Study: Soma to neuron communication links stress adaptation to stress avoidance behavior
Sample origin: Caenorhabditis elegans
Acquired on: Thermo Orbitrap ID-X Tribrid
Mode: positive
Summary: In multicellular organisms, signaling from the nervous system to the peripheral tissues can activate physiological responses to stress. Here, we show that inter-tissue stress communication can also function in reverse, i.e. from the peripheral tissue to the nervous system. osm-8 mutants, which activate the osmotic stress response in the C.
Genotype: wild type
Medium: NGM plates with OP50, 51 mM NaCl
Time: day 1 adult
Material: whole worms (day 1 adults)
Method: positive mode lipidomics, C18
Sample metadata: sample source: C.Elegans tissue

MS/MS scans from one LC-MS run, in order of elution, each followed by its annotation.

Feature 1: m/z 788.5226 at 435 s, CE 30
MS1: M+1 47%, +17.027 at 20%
741.0800:9 619.4709:97[C41H63O4+] 335.2587:38 184.0730:100[C5H15NO4P+] 170.0573:62[C4H13NO4P+] 163.1493:14 135.1173:10[C10H15+] 133.1019:12 131.0854:15[C10H11+] 121.1016:16[C9H13+] 119.0862:15[C9H11+] 117.0704:16[C9H9+] 109.1010:12[C8H13+] 107.0855:20[C8H11+] 105.0698:17[C8H9+] 95.0847:12[C7H11+] 93.0698:26[C7H9+] 91.0543:14[C7H7+]
Annotation: Composition C45H75NO8P+; not identified further. Class: Glycerophospholipids. Estimated probability 1.00.

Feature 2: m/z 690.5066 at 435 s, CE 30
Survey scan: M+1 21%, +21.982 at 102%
184.0731:100[C5H15NO4P+]
Annotation: PC 29:1, C37H72NO8P, [M+H]+; phosphatidylcholine by its class-specific fragments.

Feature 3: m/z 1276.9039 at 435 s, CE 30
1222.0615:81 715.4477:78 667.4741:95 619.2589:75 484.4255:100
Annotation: No confident match or formula.

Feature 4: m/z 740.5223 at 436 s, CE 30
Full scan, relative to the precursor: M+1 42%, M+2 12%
184.0732:100[C5H15NO4P+]
Annotation: Ion formula probably C41H75NO8P+.

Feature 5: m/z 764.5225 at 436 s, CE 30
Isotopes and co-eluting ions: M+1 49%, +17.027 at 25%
184.0731:100[C5H15NO4P+]
Annotation: Ion formula probably C43H75NO8P+.

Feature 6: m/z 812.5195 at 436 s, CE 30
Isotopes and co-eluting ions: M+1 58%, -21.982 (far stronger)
812.5269:18[precursor] 753.4479:28 658.2266:6 637.9296:7 630.4563:13 629.4534:97 607.4628:9 391.7497:7 312.0059:6 210.0653:7 197.9542:6 184.0729:100 146.9816:52[C2H5NaO4P+] 86.0965:26[C5H12N+]
Annotation: Composition C45H76NNaO8P+; not identified further. Estimated probability 0.98.

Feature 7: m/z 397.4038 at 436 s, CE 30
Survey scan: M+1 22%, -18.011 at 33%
361.3818:19[C26H49+] 165.1646:9 151.1480:10[C11H19+] 137.1329:18[C10H17+] 125.1326:10[C9H17+] 123.1165:37[C9H15+] 111.1166:45[C8H15+] 109.1010:100[C8H13+] 97.1010:61[C7H13+] 95.0852:99[C7H11+] 85.1012:17[C6H13+] 83.0854:75[C6H11+] 81.0698:42[C6H9+] 71.0853:25[C5H11+] 69.0697:29[C5H9+] 67.0541:9[C5H7+] 57.0698:38[C4H9+] 55.0543:10[C4H7+]
Annotation: Composition C26H53O2+; not identified further. Class: Fatty Acyls. Estimated probability 1.00.

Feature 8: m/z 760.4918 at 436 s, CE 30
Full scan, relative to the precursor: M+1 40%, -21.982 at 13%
622.7103:12 619.4681:100 410.0966:11 335.2599:37[C24H33N+•] 186.2222:14[C12H28N+] 159.1176:13 121.1010:23[C9H13+] 119.0860:15[C9H11+] 109.1011:12[C8H13+] 107.0859:17[C8H11+] 105.0696:21[C8H9+] 95.0854:21[C7H11+] 93.0698:18[C7H9+] 81.0699:24[C6H9+]
Annotation: Lipid: PE 38:8 (C43H70NO8P, [M+H]+). Sum composition; the individual chains are not resolved.

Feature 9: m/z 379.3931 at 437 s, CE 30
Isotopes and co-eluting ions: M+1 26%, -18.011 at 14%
379.3973:8 361.3796:15 151.1481:10[C11H19+] 137.1326:14[C10H17+] 125.1320:10[C9H17+] 123.1166:39[C9H15+] 111.1168:33[C8H15+] 109.1009:84[C8H13+] 97.1010:65[C7H13+] 95.0852:100[C7H11+] 85.1010:24[C6H13+] 83.0854:72[C6H11+] 81.0697:52[C6H9+] 71.0855:22[C5H11+] 69.0698:23[C5H9+] 67.0542:12[C5H7+] 57.0698:36[C4H9+] 55.0542:8[C4H7+]
Annotation: Composition C26H51O+; not identified further. Estimated probability 0.95.

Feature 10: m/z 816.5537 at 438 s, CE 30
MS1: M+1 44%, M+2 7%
184.0732:100[C5H15NO4P+] 86.0964:5[C5H12N+]
Annotation: Ion formula probably C47H79NO8P+.

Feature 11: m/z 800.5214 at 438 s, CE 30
617.4543:11 184.0732:100[C5H15NO4P+] 146.9817:7 86.0962:4[C5H12N+]
Annotation: C46H75NO8P+; most likely C46H74NO8P as [M+H]+. No structure assigned. Estimated probability 0.95.

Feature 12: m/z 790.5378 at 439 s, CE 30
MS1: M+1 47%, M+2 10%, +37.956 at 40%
184.0734:100[C5H15NO4P+]
Annotation: Ion formula probably C45H77NO8P+.
